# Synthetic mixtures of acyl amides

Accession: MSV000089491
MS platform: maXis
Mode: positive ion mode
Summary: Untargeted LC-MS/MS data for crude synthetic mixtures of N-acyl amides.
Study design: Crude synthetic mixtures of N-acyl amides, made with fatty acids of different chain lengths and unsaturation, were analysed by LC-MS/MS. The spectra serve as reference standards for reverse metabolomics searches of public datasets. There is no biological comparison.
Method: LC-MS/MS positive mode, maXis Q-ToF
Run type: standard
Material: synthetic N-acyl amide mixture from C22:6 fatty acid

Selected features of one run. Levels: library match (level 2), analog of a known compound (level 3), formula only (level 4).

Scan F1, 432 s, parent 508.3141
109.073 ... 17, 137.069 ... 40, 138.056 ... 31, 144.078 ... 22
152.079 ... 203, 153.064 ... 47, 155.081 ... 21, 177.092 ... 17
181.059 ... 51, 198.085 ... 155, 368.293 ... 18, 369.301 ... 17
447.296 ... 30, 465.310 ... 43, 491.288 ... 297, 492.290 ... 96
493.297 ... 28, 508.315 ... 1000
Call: Likely formula C28H43N3O4 ([M+Na]+, ion C28H43N3NaO4+). Confidence 0.94.
Assigned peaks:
- m/z 508.315 precursor
- m/z 491.288 C28H40N2NaO4+ (NH3 lost)
- m/z 465.310 C27H42N2NaO3+ (HNCO lost)
- m/z 369.301 C22H41O4+
- m/z 368.293 C23H39NNaO+
- m/z 198.085 C6H13N3NaO3+
- m/z 181.059 C6H10N2NaO3+
- m/z 155.081 C7H11N2O2+
- m/z 153.064 C5H10N2NaO2+
- m/z 152.079 C5H11N3NaO+
- m/z 144.078 C8H11NNa+
- m/z 138.056 C7H8NO2+
- m/z 137.069 C5H10N2NaO+
- m/z 109.073 C4H10N2Na+

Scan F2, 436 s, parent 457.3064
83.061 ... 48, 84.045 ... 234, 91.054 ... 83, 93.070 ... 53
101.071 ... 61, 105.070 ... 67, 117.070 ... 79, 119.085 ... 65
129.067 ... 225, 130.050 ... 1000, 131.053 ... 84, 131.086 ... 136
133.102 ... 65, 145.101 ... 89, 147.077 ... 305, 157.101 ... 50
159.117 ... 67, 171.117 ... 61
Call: Ion formula C27H41N2O4+; adduct and structure open. Confidence 1.00.
Assigned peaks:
- m/z 171.117 C13H15+
- m/z 159.117 C12H15+
- m/z 157.101 C12H13+
- m/z 147.077 C5H11N2O3+
- m/z 145.101 C11H13+
- m/z 133.102 C10H13+
- m/z 131.086 C10H11+
- m/z 130.050 C5H8NO3+
- m/z 119.085 C9H11+
- m/z 117.070 C9H9+
- m/z 105.070 C8H9+
- m/z 101.071 C4H9N2O+
- m/z 93.070 C7H9+
- m/z 91.054 C7H7+
- m/z 84.045 C4H6NO+
- m/z 83.061 C4H7N2+

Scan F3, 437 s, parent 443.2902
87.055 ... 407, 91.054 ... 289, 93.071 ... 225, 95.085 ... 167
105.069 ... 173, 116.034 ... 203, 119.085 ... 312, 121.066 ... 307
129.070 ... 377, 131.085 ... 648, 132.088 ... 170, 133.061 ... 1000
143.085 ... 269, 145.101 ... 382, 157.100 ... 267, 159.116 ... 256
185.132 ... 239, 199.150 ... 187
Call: C26H38N2O4, seen as [M+H]+: FA 22:6 amide of asparagine. The chain is known only by its carbons and double bonds.
Assigned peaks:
- m/z 185.132 C14H17+
- m/z 159.116 C12H15+
- m/z 145.101 C11H13+
- m/z 143.085 C11H11+
- m/z 133.061 C4H9N2O3+
- m/z 131.085 C10H11+
- m/z 129.070 C10H9+
- m/z 121.066 C8H9O+
- m/z 119.085 C9H11+
- m/z 116.034 C4H6NO3+
- m/z 105.069 C8H9+
- m/z 91.054 C7H7+
- m/z 87.055 C3H7N2O+

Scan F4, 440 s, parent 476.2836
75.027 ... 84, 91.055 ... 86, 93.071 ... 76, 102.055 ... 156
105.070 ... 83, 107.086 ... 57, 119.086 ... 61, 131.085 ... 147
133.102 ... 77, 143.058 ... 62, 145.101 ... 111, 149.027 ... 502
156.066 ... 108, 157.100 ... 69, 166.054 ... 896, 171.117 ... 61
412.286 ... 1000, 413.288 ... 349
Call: Likely formula C27H41NO4S ([M+H]+, ion C27H42NO4S+). Likely class: Carboxylic acids and derivatives. Confidence 0.88.
Assigned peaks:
- m/z 412.286 C26H38NO3+ (CH4OS lost)
- m/z 171.117 C13H15+
- m/z 166.054 C5H12NO3S+
- m/z 157.100 C12H13+
- m/z 156.066 C7H10NO3+
- m/z 149.027 C5H9O3S+
- m/z 145.101 C11H13+
- m/z 133.102 C10H13+
- m/z 131.085 C10H11+
- m/z 119.086 C9H11+
- m/z 107.086 C8H11+
- m/z 105.070 C8H9+
- m/z 102.055 C4H8NO2+
- m/z 93.071 C7H9+
- m/z 91.055 C7H7+
- m/z 75.027 C3H7S+

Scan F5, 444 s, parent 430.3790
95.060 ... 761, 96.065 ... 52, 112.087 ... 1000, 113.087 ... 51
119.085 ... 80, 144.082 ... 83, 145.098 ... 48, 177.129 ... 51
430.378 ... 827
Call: Likely formula C27H47N3O ([M+H]+, ion C27H48N3O+). Confidence 1.00.
Assigned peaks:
- m/z 430.378 precursor
- m/z 144.082 C10H10N+
- m/z 119.085 C9H11+
- m/z 112.087 C5H10N3+
- m/z 95.060 C5H7N2+
Chance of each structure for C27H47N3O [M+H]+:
- CCCCCCC=CCC=CCCCCCCCCCCC(=O)NCCc1ncc[nH]1 (in silico) (11%)
- not listed (89%)

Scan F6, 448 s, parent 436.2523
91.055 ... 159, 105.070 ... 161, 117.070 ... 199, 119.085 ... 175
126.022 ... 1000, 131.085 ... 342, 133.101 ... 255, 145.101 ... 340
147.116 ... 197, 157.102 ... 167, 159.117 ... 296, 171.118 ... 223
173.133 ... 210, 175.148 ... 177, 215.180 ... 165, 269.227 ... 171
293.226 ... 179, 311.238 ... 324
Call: FA 22:6 amide of taurine, C24H37NO4S, [M+H]+ (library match). The chain is known only by its carbons and double bonds.
Assigned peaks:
- m/z 311.238 C22H31O+
- m/z 293.226 C22H29+
- m/z 269.227 C20H29+
- m/z 215.180 C16H23+
- m/z 175.148 C13H19+
- m/z 173.133 C13H17+
- m/z 171.118 C13H15+
- m/z 159.117 C12H15+
- m/z 157.102 C12H13+
- m/z 147.116 C11H15+
- m/z 145.101 C11H13+
- m/z 133.101 C10H13+
- m/z 131.085 C10H11+
- m/z 126.022 C2H8NO3S+
- m/z 119.085 C9H11+
- m/z 117.070 C9H9+
- m/z 105.070 C8H9+
- m/z 91.055 C7H7+

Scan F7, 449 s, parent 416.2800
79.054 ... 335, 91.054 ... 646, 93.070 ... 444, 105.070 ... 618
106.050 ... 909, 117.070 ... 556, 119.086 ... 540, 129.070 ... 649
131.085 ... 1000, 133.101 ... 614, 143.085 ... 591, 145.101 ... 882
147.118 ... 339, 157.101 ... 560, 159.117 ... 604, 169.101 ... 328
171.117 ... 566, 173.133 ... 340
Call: [M+H]+ of FA 22:6 amide of serine, C25H37NO4; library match, given at the level the spectrum supports. The chain is known only by its carbons and double bonds.
Assigned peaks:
- m/z 173.133 C13H17+
- m/z 171.117 C13H15+
- m/z 169.101 C13H13+
- m/z 159.117 C12H15+
- m/z 157.101 C12H13+
- m/z 147.118 C11H15+
- m/z 145.101 C11H13+
- m/z 143.085 C11H11+
- m/z 133.101 C10H13+
- m/z 131.085 C10H11+
- m/z 129.070 C10H9+
- m/z 119.086 C9H11+
- m/z 117.070 C9H9+
- m/z 106.050 C3H8NO3+
- m/z 105.070 C8H9+
- m/z 93.070 C7H9+
- m/z 91.054 C7H7+
- m/z 79.054 C6H7+

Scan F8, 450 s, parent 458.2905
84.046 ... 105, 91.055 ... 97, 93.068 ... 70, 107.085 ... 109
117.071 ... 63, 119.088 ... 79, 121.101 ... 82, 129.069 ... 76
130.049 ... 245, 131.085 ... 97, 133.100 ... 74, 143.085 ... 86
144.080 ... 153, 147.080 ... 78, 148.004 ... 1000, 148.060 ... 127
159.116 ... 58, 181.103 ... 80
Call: Likely formula C27H39NO5 ([M+H]+, ion C27H40NO5+). Confidence 0.91.
Assigned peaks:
- m/z 148.060 C5H10NO4+
- m/z 147.080 C10H11O+
- m/z 144.080 C10H10N+
- m/z 143.085 C11H11+
- m/z 130.049 C5H8NO3+
- m/z 129.069 C10H9+
- m/z 121.101 C9H13+
- m/z 107.085 C8H11+
- m/z 91.055 C7H7+

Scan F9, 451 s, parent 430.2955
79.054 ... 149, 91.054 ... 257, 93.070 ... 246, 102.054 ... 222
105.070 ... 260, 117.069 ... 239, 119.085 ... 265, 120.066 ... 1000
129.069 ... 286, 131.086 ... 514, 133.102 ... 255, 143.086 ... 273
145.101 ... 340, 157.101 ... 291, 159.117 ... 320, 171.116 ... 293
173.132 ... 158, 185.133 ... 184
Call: [M+H]+ of FA 22:6 amide of threonine, C26H39NO4; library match, given at the level the spectrum supports. The chain is known only by its carbons and double bonds.
Assigned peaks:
- m/z 185.133 C14H17+
- m/z 173.132 C13H17+
- m/z 171.116 C13H15+
- m/z 159.117 C12H15+
- m/z 157.101 C12H13+
- m/z 145.101 C11H13+
- m/z 143.086 C11H11+
- m/z 133.102 C10H13+
- m/z 131.086 C10H11+
- m/z 129.069 C10H9+
- m/z 120.066 C4H10NO3+
- m/z 119.085 C9H11+
- m/z 117.069 C9H9+
- m/z 105.070 C8H9+
- m/z 102.054 C4H8NO2+
- m/z 93.070 C7H9+
- m/z 91.054 C7H7+
- m/z 79.054 C6H7+

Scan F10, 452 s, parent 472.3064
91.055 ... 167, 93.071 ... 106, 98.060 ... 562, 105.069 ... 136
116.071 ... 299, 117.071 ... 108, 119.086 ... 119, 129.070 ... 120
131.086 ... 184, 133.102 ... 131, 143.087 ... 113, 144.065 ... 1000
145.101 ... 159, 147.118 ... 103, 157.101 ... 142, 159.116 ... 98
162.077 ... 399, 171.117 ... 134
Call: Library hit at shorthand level: FA 22:6 amide of aminoadipate | C28H41NO5 | [M+H]+.
Assigned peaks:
- m/z 171.117 C13H15+
- m/z 162.077 C6H12NO4+
- m/z 157.101 C12H13+
- m/z 147.118 C11H15+
- m/z 145.101 C11H13+
- m/z 144.065 C6H10NO3+
- m/z 143.087 C11H11+
- m/z 133.102 C10H13+
- m/z 131.086 C10H11+
- m/z 129.070 C10H9+
- m/z 119.086 C9H11+
- m/z 117.071 C9H9+
- m/z 116.071 C5H10NO2+
- m/z 105.069 C8H9+
- m/z 98.060 C5H8NO+
- m/z 93.071 C7H9+
- m/z 91.055 C7H7+

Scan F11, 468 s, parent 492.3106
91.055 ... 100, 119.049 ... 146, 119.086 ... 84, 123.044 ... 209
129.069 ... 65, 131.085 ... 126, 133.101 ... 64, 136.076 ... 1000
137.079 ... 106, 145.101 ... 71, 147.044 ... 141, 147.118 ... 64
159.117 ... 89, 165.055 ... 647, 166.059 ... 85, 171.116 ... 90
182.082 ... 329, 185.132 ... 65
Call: FA 22:6 amide of tyrosine, C31H41NO4, [M+H]+ (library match).
Assigned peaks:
- m/z 185.132 C14H17+
- m/z 182.082 C9H12NO3+
- m/z 171.116 C13H15+
- m/z 165.055 C9H9O3+
- m/z 159.117 C12H15+
- m/z 147.118 C11H15+
- m/z 147.044 C9H7O2+
- m/z 145.101 C11H13+
- m/z 136.076 C8H10NO+
- m/z 133.101 C10H13+
- m/z 131.085 C10H11+
- m/z 129.069 C10H9+
- m/z 119.086 C9H11+
- m/z 119.049 C8H7O+
- m/z 91.055 C7H7+

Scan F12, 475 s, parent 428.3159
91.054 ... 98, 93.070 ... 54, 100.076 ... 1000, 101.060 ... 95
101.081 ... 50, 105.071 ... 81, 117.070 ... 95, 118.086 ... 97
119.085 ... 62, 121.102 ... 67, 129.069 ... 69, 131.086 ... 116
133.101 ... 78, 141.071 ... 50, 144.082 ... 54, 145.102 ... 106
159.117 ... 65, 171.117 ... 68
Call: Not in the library, but it fragments like FA 22:6 amide of gamma-aminobutyric acid offset by +14.0157 = +CH2. Ion C27H42NO3+, neutral C27H41NO3. Treat the relationship as a lead only.
Assigned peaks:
- m/z 171.117 C13H15+
- m/z 159.117 C12H15+
- m/z 145.102 C11H13+
- m/z 141.071 C11H9+
- m/z 133.101 C10H13+
- m/z 131.086 C10H11+
- m/z 121.102 C9H13+
- m/z 118.086 C5H12NO2+
- m/z 117.070 C9H9+
- m/z 105.071 C8H9+
- m/z 101.060 C5H9O2+
- m/z 100.076 C5H10NO+
- m/z 93.070 C7H9+
- m/z 91.054 C7H7+

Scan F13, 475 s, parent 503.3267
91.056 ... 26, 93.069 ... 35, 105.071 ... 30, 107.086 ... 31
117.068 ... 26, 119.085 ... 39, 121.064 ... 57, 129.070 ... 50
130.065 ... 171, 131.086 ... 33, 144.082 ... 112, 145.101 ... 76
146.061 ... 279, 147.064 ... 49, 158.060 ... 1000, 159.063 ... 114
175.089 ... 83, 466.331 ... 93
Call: No confident match or formula.

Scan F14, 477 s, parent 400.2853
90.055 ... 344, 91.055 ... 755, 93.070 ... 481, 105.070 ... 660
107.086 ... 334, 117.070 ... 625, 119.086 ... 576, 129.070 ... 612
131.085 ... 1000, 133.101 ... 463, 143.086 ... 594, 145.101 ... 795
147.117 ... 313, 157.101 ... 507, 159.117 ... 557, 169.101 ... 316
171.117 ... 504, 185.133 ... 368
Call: Lipid FA 22:6 amide of alanine (C25H37NO3, [M+H]+), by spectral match.
Assigned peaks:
- m/z 185.133 C14H17+
- m/z 171.117 C13H15+
- m/z 169.101 C13H13+
- m/z 159.117 C12H15+
- m/z 157.101 C12H13+
- m/z 147.117 C11H15+
- m/z 145.101 C11H13+
- m/z 143.086 C11H11+
- m/z 133.101 C10H13+
- m/z 131.085 C10H11+
- m/z 129.070 C10H9+
- m/z 119.086 C9H11+
- m/z 117.070 C9H9+
- m/z 107.086 C8H11+
- m/z 105.070 C8H9+
- m/z 93.070 C7H9+
- m/z 91.055 C7H7+
- m/z 90.055 C3H8NO2+

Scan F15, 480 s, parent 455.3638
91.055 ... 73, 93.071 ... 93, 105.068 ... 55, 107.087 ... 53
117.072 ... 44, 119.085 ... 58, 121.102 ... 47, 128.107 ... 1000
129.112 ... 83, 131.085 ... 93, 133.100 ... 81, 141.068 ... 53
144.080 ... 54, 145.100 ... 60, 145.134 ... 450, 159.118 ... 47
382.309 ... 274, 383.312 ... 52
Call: Ion formula C29H47N2O2+; adduct and structure open. Confidence 0.94.
Assigned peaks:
- m/z 145.134 C7H17N2O+
- m/z 144.080 C10H10N+
- m/z 133.100 C10H13+
- m/z 131.085 C10H11+
- m/z 128.107 C7H14NO+
- m/z 121.102 C9H13+
- m/z 119.085 C9H11+
- m/z 93.071 C7H9+
- m/z 91.055 C7H7+

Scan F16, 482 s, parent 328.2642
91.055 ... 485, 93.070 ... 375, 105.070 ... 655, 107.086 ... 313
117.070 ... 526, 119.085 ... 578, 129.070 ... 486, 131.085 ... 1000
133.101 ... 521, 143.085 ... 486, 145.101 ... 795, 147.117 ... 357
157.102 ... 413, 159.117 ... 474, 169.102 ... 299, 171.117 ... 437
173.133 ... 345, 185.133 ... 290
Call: Ion formula C22H34NO+; adduct and structure open. Confidence 0.98.
Assigned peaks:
- m/z 185.133 C14H17+
- m/z 173.133 C13H17+
- m/z 171.117 C13H15+
- m/z 169.102 C13H13+
- m/z 159.117 C12H15+
- m/z 157.102 C12H13+
- m/z 147.117 C11H15+
- m/z 145.101 C11H13+
- m/z 143.085 C11H11+
- m/z 133.101 C10H13+
- m/z 131.085 C10H11+
- m/z 129.070 C10H9+
- m/z 119.085 C9H11+
- m/z 117.070 C9H9+
- m/z 107.086 C8H11+
- m/z 105.070 C8H9+
- m/z 93.070 C7H9+
- m/z 91.055 C7H7+

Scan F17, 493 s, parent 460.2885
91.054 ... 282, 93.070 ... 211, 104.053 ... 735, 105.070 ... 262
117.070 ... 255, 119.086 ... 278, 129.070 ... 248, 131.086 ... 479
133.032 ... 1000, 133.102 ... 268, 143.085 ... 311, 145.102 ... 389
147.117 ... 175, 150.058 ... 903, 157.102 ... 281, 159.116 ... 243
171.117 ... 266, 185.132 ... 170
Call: [M+H]+ of FA 22:6 amide of methionine, C27H41NO3S; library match, given at the level the spectrum supports.
Assigned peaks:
- m/z 185.132 C14H17+
- m/z 171.117 C13H15+
- m/z 159.116 C12H15+
- m/z 157.102 C12H13+
- m/z 150.058 C5H12NO2S+
- m/z 147.117 C11H15+
- m/z 145.102 C11H13+
- m/z 143.085 C11H11+
- m/z 133.102 C10H13+
- m/z 133.032 C5H9O2S+
- m/z 131.086 C10H11+
- m/z 129.070 C10H9+
- m/z 119.086 C9H11+
- m/z 117.070 C9H9+
- m/z 105.070 C8H9+
- m/z 104.053 C4H10NS+
- m/z 93.070 C7H9+
- m/z 91.054 C7H7+

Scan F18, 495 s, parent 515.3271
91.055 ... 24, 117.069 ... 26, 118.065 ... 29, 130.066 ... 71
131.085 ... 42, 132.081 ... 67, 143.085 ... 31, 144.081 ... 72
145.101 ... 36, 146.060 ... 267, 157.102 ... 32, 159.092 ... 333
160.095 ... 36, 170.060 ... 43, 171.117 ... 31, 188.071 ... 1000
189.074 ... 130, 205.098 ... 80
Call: Ion formula C33H43N2O3+; adduct and structure open. Confidence 1.00.
Assigned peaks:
- m/z 205.098 C11H13N2O2+
- m/z 188.071 C11H10NO2+
- m/z 170.060 C11H8NO+
- m/z 159.092 C10H11N2+
- m/z 146.060 C9H8NO+
- m/z 144.081 C10H10N+
- m/z 132.081 C9H10N+
- m/z 131.085 C10H11+
- m/z 130.066 C9H8N+

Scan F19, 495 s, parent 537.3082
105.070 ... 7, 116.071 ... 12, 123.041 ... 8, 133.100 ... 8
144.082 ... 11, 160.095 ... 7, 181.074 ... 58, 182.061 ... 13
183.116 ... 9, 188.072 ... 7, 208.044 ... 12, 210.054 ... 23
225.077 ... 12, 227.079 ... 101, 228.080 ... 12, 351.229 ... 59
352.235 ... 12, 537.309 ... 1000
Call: Likely formula C33H42N2O3 ([M+Na]+, ion C33H42N2NaO3+). Likely class: Carboxylic acids and derivatives. Another ion of the same compound would help confirm this. Confidence 0.91.
Assigned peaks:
- m/z 537.309 precursor
- m/z 351.229 C22H32NaO2+
- m/z 227.079 C11H12N2NaO2+
- m/z 225.077 C12H12NNaO2+•
- m/z 210.054 C11H9NNaO2+
- m/z 181.074 C10H10N2Na+
- m/z 144.082 C10H10N+
- m/z 133.100 C10H13+
- m/z 116.071 C5H10NO2+
- m/z 105.070 C8H9+

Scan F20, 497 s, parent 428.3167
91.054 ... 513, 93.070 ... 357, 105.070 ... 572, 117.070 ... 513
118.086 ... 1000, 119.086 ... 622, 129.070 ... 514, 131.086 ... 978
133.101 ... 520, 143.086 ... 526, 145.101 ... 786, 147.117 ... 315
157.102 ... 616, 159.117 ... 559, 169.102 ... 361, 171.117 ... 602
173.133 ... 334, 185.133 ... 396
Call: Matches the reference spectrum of FA 22:6 amide of valine: C27H41NO3, ion [M+H]+.
Assigned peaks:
- m/z 185.133 C14H17+
- m/z 173.133 C13H17+
- m/z 171.117 C13H15+
- m/z 169.102 C13H13+
- m/z 159.117 C12H15+
- m/z 157.102 C12H13+
- m/z 147.117 C11H15+
- m/z 145.101 C11H13+
- m/z 143.086 C11H11+
- m/z 133.101 C10H13+
- m/z 131.086 C10H11+
- m/z 129.070 C10H9+
- m/z 119.086 C9H11+
- m/z 118.086 C5H12NO2+
- m/z 117.070 C9H9+
- m/z 105.070 C8H9+
- m/z 93.070 C7H9+
- m/z 91.054 C7H7+
